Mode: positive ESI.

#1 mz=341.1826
strong (>30%): 194.118 [C11H16NO2+] 222.113 [C12H16NO3+] 281.161 [C13H21N4O3+ (loss of C2H4O2)] 282.134 [C14H20NO5+ (loss of CH5N3)]
medium (5-30%): 176.106 [C11H14NO+] 192.102 [C11H14NO2+] 204.101 [C12H14NO2+] 223.117 339.199 341.182 [C15H25N4O5+ precursor]
Interpretation: Formula only (level 4): C15H24N4O5, [M+H]+. Retention time: 0.6 min.

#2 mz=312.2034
strong (>30%): 163.123 [C10H15N2+] 180.088 [C7H10N5O+]
medium (5-30%): 164.126 175.123 [C11H15N2+] 205.140 217.133 [C13H17N2O+ (loss of CH9N3O2)] 222.171 [C11H20N5+ (loss of C3H6O3)] 235.144 [C13H19N2O2+ (loss of CH7N3O)] 253.154 [C13H21N2O3+ (loss of CH5N3)] 312.204 [C14H26N5O3+ precursor]
Interpretation: Best formula C14H25N5O3 as [M+H]+; not identified further. Retention time: 0.7 min.

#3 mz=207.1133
strong (>30%): 133.076 [C8H9N2+ (loss of C3H6O2)] 161.107 [C10H13N2+ (loss of CH2O2)] 179.118 [C10H15N2O+ (loss of CO)] 207.113 [C11H15N2O2+ precursor]
medium (5-30%): 121.076 [C7H9N2+ (loss of C4H6O2)] 125.047 [C6H7NO2+•] 134.084 [C8H10N2+•] 135.092 [C8H11N2+ (loss of C3H4O2)] 147.091 [C9H11N2+ (loss of C2H4O2)] 163.124 [C10H15N2+ (loss of CO2)]
Interpretation: C11H15N2O2+; most likely C11H14N2O2 as [M+H]+. No structure assigned. Confidence 0.99. Retention time: 0.7 min.

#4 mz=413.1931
strong (>30%): 163.039 [C9H7O3+]
medium (5-30%): 145.028 [C9H5O2+] 150.091 [C9H12NO+] 164.042 167.118 [C9H15N2O+] 234.114 [C13H16NO3+] 329.149 [C18H21N2O4+ (loss of CH8O4)]
weak (<5%): 148.112 [C10H14N+] 180.102 198.113 [C10H16NO3+]
Interpretation: C19H29N2O8+; most likely C19H28N2O8 as [M+H]+. No structure assigned. Confidence 0.95. Retention time: 0.7 min.
Ranked candidates for C19H28N2O8 [M+H]+: 17% O=C(C=Cc1ccc(O)c(O)c1)NCCCCNCC(=O)C(O)C(O)C(O)CO (in silico); 83% none of these

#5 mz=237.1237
strong (>30%): 148.112 [C10H14N+ (loss of C2H3NO3)]
medium (5-30%): 84.080 [C5H10N+] 94.066 [C6H8N+] 120.081 [C8H10N+] 132.081 [C9H10N+] 133.089 146.094 149.110 175.123 [C11H15N2+ (loss of CH2O3)] 179.118 [C10H15N2O+ (loss of C2H2O2)]
Interpretation: Ion formula C12H17N2O3+; adduct and structure open. Confidence 0.99. Retention time: 0.7 min.

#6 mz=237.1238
strong (>30%): 123.092 [C7H11N2+] 148.112 [C10H14N+ (loss of C2H3NO3)]
medium (5-30%): 107.060 [C6H7N2+] 120.080 [C8H10N+] 132.080 [C9H10N+] 135.092 [C8H11N2+] 149.070 [C8H9N2O+ (loss of C4H8O2)] 166.086 [C9H12NO2+ (loss of C3H5NO)] 175.124 [C11H15N2+ (loss of CH2O3)] 179.117 [C10H15N2O+ (loss of C2H2O2)]
Interpretation: C12H17N2O3+; most likely C12H16N2O3 as [M+H]+. No structure assigned. Confidence 0.75. Retention time: 0.8 min.

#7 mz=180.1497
strong (>30%): 121.076 [C7H9N2+ (loss of C3H9N)] 122.083 [C7H10N2+•] 163.123 [C10H15N2+ (loss of NH3)]
medium (5-30%): 80.049 [C5H6N+] 123.090 133.076 135.091 [C8H11N2+ (loss of C2H7N)] 139.087 147.090 164.126
Interpretation: C10H18N3+; most likely C10H17N3 as [M+H]+. No structure assigned. Confidence 0.95. Retention time: 0.8 min.

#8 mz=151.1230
strong (>30%): 151.123 [C9H15N2+ precursor]
medium (5-30%): 109.076 [C6H9N2+ (loss of C3H6)] 110.084 135.093 [C8H11N2+ (loss of CH4)] 136.100 [C8H12N2+•]
weak (<5%): 95.061 [C5H7N2+ (loss of C4H8)] 108.078 123.090 136.041 149.106
Interpretation: Ion formula C9H15N2+; adduct and structure open. Confidence 0.99. Retention time: 0.8 min.

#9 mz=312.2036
strong (>30%): 163.123 [C10H15N2+] 217.134 [C13H17N2O+ (loss of CH9N3O2)] 235.144 [C13H19N2O2+ (loss of CH7N3O)] 253.155 [C13H21N2O3+ (loss of CH5N3)]
medium (5-30%): 162.115 [C10H14N2+•] 175.123 [C11H15N2+] 205.136 222.172 [C11H20N5+ (loss of C3H6O3)] 260.140 312.203 [C14H26N5O3+ precursor]
Interpretation: Best ion formula, uncertain: C14H26N5O3+. Confidence 0.59. Retention time: 0.8 min.

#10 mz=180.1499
strong (>30%): 121.075 [C7H9N2+ (loss of C3H9N)] 122.083 [C7H10N2+•] 163.123 [C10H15N2+ (loss of NH3)]
medium (5-30%): 123.091 [C7H11N2+ (loss of C3H7N)] 133.074 135.092 [C8H11N2+ (loss of C2H7N)] 137.107 [C8H13N2+ (loss of C2H5N)] 139.086 151.123 [C9H15N2+ (loss of CH3N)] 164.127
Interpretation: C10H18N3+; most likely C10H17N3 as [M+H]+. No structure assigned. Confidence 0.93. Retention time: 0.8 min.

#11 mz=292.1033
strong (>30%): 182.081 [C9H12NO3+] 192.065 [C10H10NO3+] 210.076 [C10H12NO4+ (loss of CH6O4)]
medium (5-30%): 129.018 [C5H5O4+] 138.018 [C6H4NO3+] 139.002 150.018 [C7H4NO3+] 164.071 [C9H10NO2+] 168.066 [C8H10NO3+] 228.087 [C10H14NO5+ (loss of CH2O2 + H2O)]
Interpretation: Ion formula C11H18NO8+; adduct and structure open. Class: Carboxylic acids and derivatives. Confidence 1.00. Retention time: 0.8 min.

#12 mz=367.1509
strong (>30%): 144.081 [C10H10N+] 146.060 [C9H8NO+] 188.071 [C11H10NO2+]
medium (5-30%): 130.064 [C9H8N+] 132.080 [C9H10N+] 156.080 [C11H10N+] 183.092 [C12H11N2+] 218.066 [C8H12NO6+] 229.097 [C13H13N2O2+] 332.113 [C17H18NO6+ (loss of H2O + NH3)]
Interpretation: Tentative: 1-beta-D-Glucopyranosyl-L-tryptophan (C17H22N2O7, [M+H]+), NC(Cc1cn(C2OC(CO)C(O)C(O)C2O)c2ccccc12)C(=O)O, or a close isomer. Retention time: 0.9 min.

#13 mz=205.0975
strong (>30%): 118.065 [C8H8N+ (piece *c1c[nH]c2ccccc12)] 132.081 [C9H10N+ (piece *Cc1c[nH]c2ccccc12)] 143.073 [C10H9N+•] 144.080 [C10H10N+ (loss of CH3NO2)] 146.060 [C9H8NO+ (loss of C2H5NO)]
medium (5-30%): 115.054 [C9H7+ (loss of C2H6N2O2)] 117.059 130.065 [C9H8N+ indolylmethyl (quinolinium)] 142.065 [C10H8N+ (loss of CH5NO2)] 170.060 [C11H8NO+ (loss of H2O + NH3)]
Interpretation: [M+H]+ of Tryptophan (C11H12N2O2); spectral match. NC(Cc1c[nH]c2ccccc12)C(=O)O. Retention time: 0.9 min.

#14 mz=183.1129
strong (>30%): 108.068 [C6H8N2+•] 109.076 [C6H9N2+ (loss of C3H6O2)] 121.076 [C7H9N2+ (loss of C2H6O2)] 132.068 [C8H8N2+•] 145.076 147.091 [C9H11N2+ (loss of 2 H2O)]
medium (5-30%): 133.074 135.092 [C8H11N2+ (loss of CH4O2)] 146.083 [C9H10N2+•] 165.102 [C9H13N2O+ (loss of H2O)]
Interpretation: C9H15N2O2+; most likely C9H14N2O2 as [M+H]+. No structure assigned. Confidence 0.98. Retention time: 0.9 min.

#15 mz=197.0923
strong (>30%): 136.076 [C8H10NO+ (loss of CH3NO2)]
medium (5-30%): 80.050 87.044 [C4H7O2+] 108.080 [C7H10N+ (loss of C2H3NO3)] 118.065 [C8H8N+ (loss of CH5NO3)] 123.091 [C7H11N2+ (loss of C2H2O3)] 137.077 147.091 149.106 162.056 [C9H8NO2+ (loss of H2O + NH3)]
Interpretation: C9H13N2O3+; most likely C9H12N2O3 as [M+H]+. No structure assigned. Confidence 0.89. Retention time: 1.0 min.

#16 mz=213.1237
strong (>30%): 122.084 [C7H10N2+•] 123.092 [C7H11N2+ (loss of C3H6O3)] 135.091 [C8H11N2+ (loss of C2H6O3)] 147.091 [C9H11N2+ (loss of CH6O3)] 149.107 [C9H13N2+ (loss of CH2O2 + H2O)] 177.102 [C10H13N2O+ (loss of 2 H2O)]
medium (5-30%): 108.068 [C6H8N2+•] 121.076 [C7H9N2+ (loss of C3H8O3)] 134.084 [C8H10N2+•] 151.087 [C8H11N2O+ (loss of C2H6O2)]
Interpretation: Ion formula C10H17N2O3+; adduct and structure open. Confidence 1.00. Retention time: 1.0 min.

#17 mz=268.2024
strong (>30%): 163.123 [C10H15N2+] 249.161 251.103
medium (5-30%): 147.091 [C9H11N2+] 149.106 [C9H13N2+] 165.066 166.087 [C9H12NO2+] 181.134 [C10H17N2O+ (loss of C4H9NO)] 251.176 [C14H23N2O2+ (loss of NH3)] 266.157
Interpretation: C14H26N3O2+; most likely C14H22N2O2 as [M+NH4]+. No structure assigned. Confidence 0.90. Retention time: 1.1 min.

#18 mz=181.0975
strong (>30%): 121.076 [C7H9N2+ (loss of C2H4O2)] 133.076 [C8H9N2+ (loss of CH4O2)] 135.091 [C8H11N2+ (loss of CH2O2)]
medium (5-30%): 108.070 109.074 122.083 [C7H10N2+•] 134.080 136.098 163.087 [C9H11N2O+ (loss of H2O)] 163.124
Interpretation: Ion formula C9H13N2O2+; adduct and structure open. Confidence 1.00. Retention time: 1.1 min.

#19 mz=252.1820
strong (>30%): 175.123 [C11H15N2+ (loss of CH7N3O)] 193.134 [C11H17N2O+ (loss of CH5N3)]
medium (5-30%): 133.076 [C8H9N2+] 134.084 [C8H10N2+•] 147.091 [C9H11N2+] 162.115 [C10H14N2+•] 163.123 [C10H15N2+ (loss of C2H7N3O)] 194.136 218.129 252.180 [C12H22N5O+ precursor]
Interpretation: C12H22N5O+; most likely C12H21N5O as [M+H]+. No structure assigned. Confidence 0.93. Retention time: 1.2 min.

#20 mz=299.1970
strong (>30%): 138.128 [C9H16N+] 210.149 [C12H20NO2+ (loss of C3H7NO2)] 211.106 [C10H15N2O3+ (loss of C5H12O)] 299.195 [C15H27N2O4+ precursor]
medium (5-30%): 111.055 [C5H7N2O+] 121.064 [C8H9O+] 136.112 [C9H14N+] 195.150 [C11H19N2O+] 213.161 [C11H21N2O2+ (loss of C4H6O2)] 281.185 [C15H25N2O3+ (loss of H2O)]
Interpretation: Best ion formula, uncertain: C15H27N2O4+. Confidence 0.78. Retention time: 1.2 min.

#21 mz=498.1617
strong (>30%): 139.039 [C7H7O3+]
medium (5-30%): 151.039 [C8H7O3+] 167.034 [C8H7O4+] 169.049 [C8H9O4+] 180.066 [C9H10NO3+] 198.077 [C9H12NO4+] 291.088 [C15H15O6+] 318.098 [C16H16NO6+] 319.085 [C19H13NO4+•] 336.108 [C16H18NO7+]
Interpretation: C22H28NO12+; most likely C22H27NO12 as [M+H]+. No structure assigned. Confidence 0.92. Retention time: 1.3 min.

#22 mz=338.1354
strong (>30%): 194.081 [C10H12NO3+] 209.092 [C10H13N2O3+] 210.076 [C10H12NO4+]
medium (5-30%): 124.039 [C6H6NO2+] 195.083 211.079 247.108 [C13H15N2O3+ (loss of C2H5NO3)] 275.103 [C14H15N2O4+ (loss of CH5NO2)] 293.113 [C14H17N2O5+ (loss of CH3NO)] 321.108 [C15H17N2O6+ (loss of NH3)]
Interpretation: Ion formula C15H20N3O6+; adduct and structure open. Confidence 0.97. Retention time: 1.3 min.

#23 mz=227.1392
strong (>30%): 122.084 [C7H10N2+•] 135.091 [C8H11N2+ (loss of C3H8O3)] 136.100 [C8H12N2+•] 137.107 [C8H13N2+ (loss of C3H6O3)] 149.107 [C9H13N2+ (loss of C2H6O3)] 163.123 [C10H15N2+ (loss of CH2O2 + H2O)] 191.119 [C11H15N2O+ (loss of 2 H2O)]
medium (5-30%): 133.076 [C8H9N2+ (loss of C3H10O3)] 147.092 [C9H11N2+ (loss of C2H8O3)] 161.107 [C10H13N2+ (loss of CH6O3)]
Interpretation: C11H19N2O3+; most likely C11H18N2O3 as [M+H]+. No structure assigned. Confidence 0.99. Retention time: 1.3 min.

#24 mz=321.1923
strong (>30%): 175.123 [C11H15N2+] 304.166 [C16H22N3O3+ (loss of NH3)] 321.192 [C16H25N4O3+ precursor]
medium (5-30%): 147.092 [C9H11N2+] 149.108 [C9H13N2+] 176.126 217.098 [C12H13N2O2+] 258.160 [C15H20N3O+ (loss of CH5NO2)] 305.168 319.166
Interpretation: Ion C16H25N4O3+; neutral C16H24N4O3, RDBE 7; structure open. Retention time: 1.4 min.

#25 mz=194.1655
strong (>30%): 121.076 [C7H9N2+ (loss of C4H11N)] 122.084 [C7H10N2+•] 135.091 [C8H11N2+ (loss of C3H9N)] 177.139 [C11H17N2+ (loss of NH3)]
medium (5-30%): 123.088 133.076 136.101 139.087 147.092 178.142
Interpretation: C11H20N3+; most likely C11H19N3 as [M+H]+. No structure assigned. Confidence 0.99. Retention time: 1.4 min.

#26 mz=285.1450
strong (>30%): 147.092 [C9H11N2+] 149.107 [C9H13N2+] 161.108 [C10H13N2+] 175.123 [C11H15N2+] 177.102 [C10H13N2O+] 203.117 [C12H15N2O+ (loss of CH6O4)] 221.129 [C12H17N2O2+ (loss of CH2O2 + H2O)] 231.114 [C13H15N2O2+ (loss of 3 H2O)] 249.124 [C13H17N2O3+ (loss of 2 H2O)] 267.134 [C13H19N2O4+ (loss of H2O)]
Interpretation: C13H21N2O5+; most likely C13H20N2O5 as [M+H]+. No structure assigned. Confidence 0.93. Retention time: 1.5 min.

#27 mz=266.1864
strong (>30%): 147.091 [C9H11N2+] 148.099 [C9H12N2+•] 187.123 [C12H15N2+ (loss of C2H9NO2)] 189.138 [C12H17N2+ (loss of C2H7NO2)] 201.138 [C13H17N2+ (loss of CH7NO2)] 203.154 [C13H19N2+ (loss of CH5NO2)] 218.165 [C13H20N3+ (loss of CH4O2)] 230.165 [C14H20N3+ (loss of 2 H2O)] 231.150 [C14H19N2O+ (loss of H2O + NH3)] 249.160 [C14H21N2O2+ (loss of NH3)]
Interpretation: Best ion formula, uncertain: C14H24N3O2+. Confidence 0.56. Retention time: 1.5 min.

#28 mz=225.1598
strong (>30%): 139.123 [C8H15N2+ (loss of C4H6O2)] 225.161 [C12H21N2O2+ precursor]
medium (5-30%): 94.066 [C6H8N+] 97.077 [C5H9N2+] 123.091 [C7H11N2+] 124.099 126.054 139.062 140.125 223.145
Interpretation: C12H21N2O2+; most likely C12H20N2O2 as [M+H]+. No structure assigned. Confidence 0.93. Retention time: 1.5 min.

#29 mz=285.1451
strong (>30%): 148.099 [C9H12N2+•] 161.107 [C10H13N2+] 195.113 [C10H15N2O2+ (loss of C3H6O3)] 203.118 [C12H15N2O+ (loss of CH6O4)] 221.128 [C12H17N2O2+ (loss of CH2O2 + H2O)] 285.145 [C13H21N2O5+ precursor]
medium (5-30%): 149.107 [C9H13N2+] 175.123 [C11H15N2+] 191.118 [C11H15N2O+ (loss of C2H6O4)] 231.113 [C13H15N2O2+ (loss of 3 H2O)]
Interpretation: C13H21N2O5+; most likely C13H20N2O5 as [M+H]+. No structure assigned. Confidence 0.93. Retention time: 1.6 min.

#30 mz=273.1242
strong (>30%): 125.047 [C6H7NO2+•] 273.123 [C15H17N2O3+ precursor]
medium (5-30%): 93.057 95.061 [C5H7N2+] 109.076 [C6H9N2+] 120.068 [C7H8N2+•] 121.075 148.063 166.073 [C8H10N2O2+•] 227.118 [C14H15N2O+ (loss of CH2O2)]
Interpretation: C15H17N2O3+; most likely C15H16N2O3 as [M+H]+. No structure assigned. Confidence 0.96. Retention time: 1.6 min.

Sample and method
Sample origin: Solanum tuberosum
Instrument: maXis
Preparation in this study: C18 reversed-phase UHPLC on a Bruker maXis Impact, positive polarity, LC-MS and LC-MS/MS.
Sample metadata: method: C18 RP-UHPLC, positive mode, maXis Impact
Project: Food potato 2018
